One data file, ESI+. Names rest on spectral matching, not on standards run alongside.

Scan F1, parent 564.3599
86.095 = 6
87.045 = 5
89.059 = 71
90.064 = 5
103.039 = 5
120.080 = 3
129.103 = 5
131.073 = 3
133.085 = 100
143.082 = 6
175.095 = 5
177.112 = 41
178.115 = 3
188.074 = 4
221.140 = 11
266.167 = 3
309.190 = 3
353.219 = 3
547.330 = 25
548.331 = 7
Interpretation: Ion formula C24H54NO13+; adduct and structure open. tR 3.3 min.
Peak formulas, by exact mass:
  89.059 C4H9O2+
  103.039 C4H7O3+
  177.112 C8H17O4+
  221.140 C13H19NO2+•
  547.330 C24H51O13+

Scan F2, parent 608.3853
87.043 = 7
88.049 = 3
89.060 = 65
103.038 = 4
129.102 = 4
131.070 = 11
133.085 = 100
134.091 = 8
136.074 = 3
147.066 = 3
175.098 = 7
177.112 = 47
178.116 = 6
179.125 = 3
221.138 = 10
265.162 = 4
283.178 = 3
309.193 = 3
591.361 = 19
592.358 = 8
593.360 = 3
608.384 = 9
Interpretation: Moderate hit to HO-PEG13-OH, OCCOCCOCCOCCOCCOCCOCCOCCOCCOCCOCCOCCOCCO; C26H54O14 as [M+NH4]+. The formula is firmer than the structure. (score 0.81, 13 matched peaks). tR 3.4 min.
Peak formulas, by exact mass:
  87.043 C4H7O2+
  89.060 C4H9O2+
  177.112 C8H17O4+
  221.138 C10H21O5+
  608.384 C26H58NO14+ precursor

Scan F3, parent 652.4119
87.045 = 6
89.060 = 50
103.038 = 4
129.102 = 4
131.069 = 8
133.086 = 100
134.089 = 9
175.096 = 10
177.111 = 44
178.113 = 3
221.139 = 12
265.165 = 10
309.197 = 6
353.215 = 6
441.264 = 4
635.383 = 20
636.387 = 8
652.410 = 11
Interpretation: Formula C28H58O15, ion [M+NH4]+. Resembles HO-PEG14-OH (O(CCO)CCOCCOCCOCCOCCOCCOCCOCCOCCOCCOCCOCCOCCO) but not peak for peak; possibly an isomer. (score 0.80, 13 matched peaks). tR 3.5 min.
Peak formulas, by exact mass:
  87.045 C4H7O2+
  89.060 C4H9O2+
  131.069 C6H11O3+
  175.096 C8H15O4+
  177.111 C8H17O4+
  221.139 C10H21O5+
  353.215 C16H33O8+
  652.410 C28H62NO15+ precursor

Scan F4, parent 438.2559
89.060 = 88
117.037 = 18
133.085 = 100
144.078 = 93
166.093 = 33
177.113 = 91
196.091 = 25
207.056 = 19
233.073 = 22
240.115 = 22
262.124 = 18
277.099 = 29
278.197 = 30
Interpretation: Not annotated. tR 4.2 min.

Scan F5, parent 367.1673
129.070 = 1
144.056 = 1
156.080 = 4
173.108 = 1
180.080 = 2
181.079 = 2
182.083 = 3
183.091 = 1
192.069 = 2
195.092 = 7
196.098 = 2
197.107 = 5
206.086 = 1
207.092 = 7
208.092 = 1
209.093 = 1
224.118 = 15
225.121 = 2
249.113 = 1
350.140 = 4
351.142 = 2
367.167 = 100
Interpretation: C22H18N6, [M+H]+: Rilpivirine or an isomer (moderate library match). Cc1cc(C=CC#N)cc(C)c1Nc1ccnc(Nc2ccc(C#N)cc2)n1. tR 4.4 min.
Peak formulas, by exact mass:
  129.070 C10H9+
  144.056 C8H6N3+
  156.080 C11H10N+
  173.108 C11H13N2+
  180.080 C13H10N+
  182.083 C12H10N2+•
  183.091 C12H11N2+
  192.069 C13H8N2+•
  195.092 C13H11N2+
  197.107 C13H13N2+
  207.092 C14H11N2+
  224.118 C14H14N3+
  249.113 C15H13N4+
  350.140 C22H16N5+
  367.167 C22H19N6+ precursor

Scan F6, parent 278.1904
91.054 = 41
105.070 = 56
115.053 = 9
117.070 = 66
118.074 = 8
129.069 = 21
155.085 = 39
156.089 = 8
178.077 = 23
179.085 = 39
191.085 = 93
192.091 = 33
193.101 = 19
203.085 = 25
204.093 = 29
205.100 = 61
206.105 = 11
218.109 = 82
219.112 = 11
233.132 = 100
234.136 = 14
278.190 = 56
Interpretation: Ion formula C20H24N+; adduct and structure open. tR 4.5 min.
Peak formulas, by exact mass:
  91.054 C7H7+
  105.070 C8H9+
  115.053 C9H7+
  117.070 C9H9+
  129.069 C10H9+
  155.085 C12H11+
  178.077 C14H10+•
  179.085 C14H11+
  191.085 C15H11+
  193.101 C15H13+
  204.093 C16H12+•
  205.100 C16H13+
  218.109 C17H14+•
  233.132 C18H17+
  278.190 C20H24N+ precursor

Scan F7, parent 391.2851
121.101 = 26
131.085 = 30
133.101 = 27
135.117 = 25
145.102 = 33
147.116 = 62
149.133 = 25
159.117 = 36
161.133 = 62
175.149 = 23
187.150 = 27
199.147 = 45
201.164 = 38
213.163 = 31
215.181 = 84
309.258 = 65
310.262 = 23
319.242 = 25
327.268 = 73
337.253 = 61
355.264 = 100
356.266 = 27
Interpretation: C24H38O4, seen as [M+H]+. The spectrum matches 12-Ketolithocholic acid, CC(CCC(=O)O)C1CCC2C3CCC4CC(O)CCC4(C)C3CC(=O)C12C (MSI level 2). tR 5.4 min.
Peak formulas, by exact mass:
  121.101 C9H13+
  131.085 C10H11+
  135.117 C10H15+
  147.116 C11H15+
  149.133 C11H17+
  159.117 C12H15+
  161.133 C12H17+
  175.149 C13H19+
  199.147 C15H19+
  201.164 C15H21+
  213.163 C16H21+
  309.258 C23H33+
  319.242 C24H31+
  327.268 C23H35O+
  337.253 C24H33O+
  355.264 C24H35O2+

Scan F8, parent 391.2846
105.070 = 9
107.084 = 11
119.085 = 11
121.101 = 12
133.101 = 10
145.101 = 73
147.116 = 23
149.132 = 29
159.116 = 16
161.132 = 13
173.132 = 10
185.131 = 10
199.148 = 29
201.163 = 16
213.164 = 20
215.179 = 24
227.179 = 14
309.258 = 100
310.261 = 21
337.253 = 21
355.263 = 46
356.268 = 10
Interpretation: Neutral formula C24H38O4 ([M+H]+); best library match 12-Ketolithocholic acid, SMILES CC(CCC(=O)O)C1CCC2C3CCC4CC(O)CCC4(C)C3CC(=O)C12C. tR 5.6 min.
Peak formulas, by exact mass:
  105.070 C8H9+
  107.084 C8H11+
  119.085 C9H11+
  121.101 C9H13+
  145.101 C11H13+
  147.116 C11H15+
  149.132 C11H17+
  159.116 C12H15+
  161.132 C12H17+
  173.132 C13H17+
  185.131 C14H17+
  199.148 C15H19+
  201.163 C15H21+
  213.164 C16H21+
  215.179 C16H23+
  227.179 C17H23+
  309.258 C23H33+
  337.253 C24H33O+
  355.263 C24H35O2+

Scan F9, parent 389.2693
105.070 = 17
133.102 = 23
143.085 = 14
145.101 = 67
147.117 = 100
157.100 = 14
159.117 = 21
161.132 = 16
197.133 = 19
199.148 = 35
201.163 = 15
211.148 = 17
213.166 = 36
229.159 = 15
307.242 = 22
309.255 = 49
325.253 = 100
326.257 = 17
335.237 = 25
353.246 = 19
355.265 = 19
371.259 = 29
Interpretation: Ion formula C24H37O4+; adduct and structure open. Class: Steroids and steroid derivatives. tR 5.7 min.
Peak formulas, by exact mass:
  105.070 C8H9+
  143.085 C11H11+
  145.101 C11H13+
  147.117 C11H15+
  157.100 C12H13+
  159.117 C12H15+
  161.132 C12H17+
  197.133 C15H17+
  199.148 C15H19+
  201.163 C15H21+
  211.148 C16H19+
  229.159 C16H21O+
  307.242 C23H31+
  325.253 C23H33O+
  335.237 C24H31O+
  353.246 C24H33O2+
  371.259 C24H35O3+

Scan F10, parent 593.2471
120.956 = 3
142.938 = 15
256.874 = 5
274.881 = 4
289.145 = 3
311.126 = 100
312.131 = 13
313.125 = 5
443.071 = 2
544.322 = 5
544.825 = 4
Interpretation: Unknown. tR 5.9 min.

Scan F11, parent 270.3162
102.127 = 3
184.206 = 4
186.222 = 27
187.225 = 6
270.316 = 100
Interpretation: Ion formula C18H40N+; adduct and structure open. tR 6.0 min.
Peak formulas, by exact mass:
  102.127 C6H16N+
  184.206 C12H26N+
  186.222 C12H28N+
  270.316 C18H40N+ precursor

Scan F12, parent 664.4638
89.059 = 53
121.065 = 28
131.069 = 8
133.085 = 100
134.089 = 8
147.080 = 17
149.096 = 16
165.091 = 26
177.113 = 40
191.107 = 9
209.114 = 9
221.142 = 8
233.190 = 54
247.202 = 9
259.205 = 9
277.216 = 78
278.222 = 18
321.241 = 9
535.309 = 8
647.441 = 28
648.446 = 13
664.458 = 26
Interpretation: Ion C34H66NO11+, likely [M+NH4]+ of C34H62O11; structure open. tR 6.8 min.
Ranked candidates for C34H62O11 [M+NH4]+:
  Oxtoxynol-10, CC(C)(C)CC(C)(C)c1ccc(OCCOCCOCCOCCOCCOCCOCCOCCOCCOCCO)cc1, p=0.47
  CCCCCCCCc1ccc(OCCOCCOCCOCCOCCOCCOCCOCCOCCOCCO)cc1, p=0.09
  CCCCCC(C)(C)c1ccc(OCCOCCOCCOCCOCCOCCOCCOCCOCCOCCO)cc1, p=0.03
  none of these, p=0.41
Peak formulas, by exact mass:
  89.059 C4H9O2+
  121.065 C8H9O+
  131.069 C6H11O3+
  147.080 C10H11O+
  149.096 C10H13O+
  165.091 C10H13O2+
  177.113 C8H17O4+
  191.107 C12H15O2+
  233.190 C16H25O+
  259.205 C18H27O+
  277.216 C18H29O2+
  321.241 C20H33O3+
  535.309 C26H47O11+
  664.458 C34H66NO11+ precursor

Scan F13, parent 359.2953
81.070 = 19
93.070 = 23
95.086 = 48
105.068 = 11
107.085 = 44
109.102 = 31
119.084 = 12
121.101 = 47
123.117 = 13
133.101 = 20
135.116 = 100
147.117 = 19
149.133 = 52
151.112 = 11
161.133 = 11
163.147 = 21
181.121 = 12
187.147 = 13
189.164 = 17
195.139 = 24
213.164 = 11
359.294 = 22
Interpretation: Ion formula C24H39O2+; adduct and structure open. tR 6.8 min.
Peak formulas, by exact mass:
  81.070 C6H9+
  93.070 C7H9+
  95.086 C7H11+
  107.085 C8H11+
  109.102 C8H13+
  121.101 C9H13+
  123.117 C9H15+
  135.116 C10H15+
  147.117 C11H15+
  149.133 C11H17+
  151.112 C10H15O+
  161.133 C12H17+
  163.147 C12H19+
  181.121 C11H17O2+
  187.147 C14H19+
  189.164 C14H21+
  213.164 C16H21+
  359.294 C24H39O2+ precursor

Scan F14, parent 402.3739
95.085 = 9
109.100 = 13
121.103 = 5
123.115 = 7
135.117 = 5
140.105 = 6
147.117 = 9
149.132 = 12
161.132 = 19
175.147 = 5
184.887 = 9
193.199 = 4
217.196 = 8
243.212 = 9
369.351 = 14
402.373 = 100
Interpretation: Ion formula C27H48NO+; adduct and structure open. Class: Steroids and steroid derivatives. tR 10.1 min.
Peak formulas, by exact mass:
  95.085 C7H11+
  109.100 C8H13+
  135.117 C10H15+
  147.117 C11H15+
  149.132 C11H17+
  161.132 C12H17+
  175.147 C13H19+
  217.196 C16H25+
  402.373 C27H48NO+ precursor

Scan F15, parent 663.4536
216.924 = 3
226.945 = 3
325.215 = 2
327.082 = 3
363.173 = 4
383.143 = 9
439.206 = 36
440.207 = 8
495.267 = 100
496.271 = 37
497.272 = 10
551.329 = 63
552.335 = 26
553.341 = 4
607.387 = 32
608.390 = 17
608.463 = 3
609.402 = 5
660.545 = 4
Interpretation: Putatively Tris(2,4-di-tert-butylphenyl)phosphate (C42H63O4P, [M+H]+): CC(C)(C)c1ccc(OP(=O)(Oc2ccc(C(C)(C)C)cc2C(C)(C)C)Oc2ccc(C(C)(C)C)cc2C(C)(C)C)c(C(C)(C)C)c1. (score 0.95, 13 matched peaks). tR 10.9 min.
Peak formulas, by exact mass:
  495.267 C30H40O4P+
  551.329 C34H48O4P+
  607.387 C38H56O4P+
  609.402 C38H58O4P+

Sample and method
Organism or sample type: Homo sapiens
Acquired on: maXis
Preparation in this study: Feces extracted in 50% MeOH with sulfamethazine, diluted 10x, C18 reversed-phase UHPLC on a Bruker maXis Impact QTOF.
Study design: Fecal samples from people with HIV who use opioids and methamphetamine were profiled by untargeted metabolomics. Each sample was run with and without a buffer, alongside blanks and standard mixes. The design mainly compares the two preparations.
Run details: clinical group: HIV infection with opioid and methamphetamine addiction; material: feces; method: C18 RP-UHPLC, Bruker maXis Impact; treatment: with buffer; extract: 50% methanol
Study: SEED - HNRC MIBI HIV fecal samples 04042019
